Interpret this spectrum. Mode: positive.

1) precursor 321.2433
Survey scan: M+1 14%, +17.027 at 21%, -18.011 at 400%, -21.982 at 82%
- MAJOR: 191.1793, 303.2316 [C20H31O2+ loss of H2O], 321.2408 [C20H33O3+ (precursor)]
- MODERATE: 55.0552 [C4H7+], 67.0550 [C5H7+], 79.0549 [C6H7+], 81.0706 [C6H9+], 91.0549 [C7H7+], 93.0706 [C7H9+], 95.0860 [C7H11+], 105.0704 [C8H9+], 107.0860 [C8H11+], 109.1015 [C8H13+], 119.0859 [C9H11+], 121.1017 [C9H13+], 133.1013 [C10H13+], 135.1171 [C10H15+], 165.0912, 189.1631, 207.1380 [C13H19O2+], 285.2202
- MINOR: 229.1940
What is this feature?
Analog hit: ChenoDeoxyCholic acid | CC(CCC(=O)O)C1CCC2C3C(O)CC4CC(O)CCC4(C)C3CCC12C | [M+H-H2O]+ | delta -54.0470 | -C4H6. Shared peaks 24, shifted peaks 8. That gives C20H33O3+. The link is tentative. Observed at 3.0 min.

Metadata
Sample origin: Homo sapiens
Acquired on: Thermo Q Exactive HF hybrid Orbitrap
Study design: Global polar stool metabolomics in children at high risk of peanut allergy, comparing those who developed peanut allergy with those who stayed tolerant. Stool was sampled in infancy and again in mid-childhood from the same children.
Clinical group: peanut allergic
Material: feces
Run details: allergic infant: Allergic 8 yrs; chromatography: HILIC; SeQuant ZIC-pHILIC (150 x 2.1 mm,5um)
Study: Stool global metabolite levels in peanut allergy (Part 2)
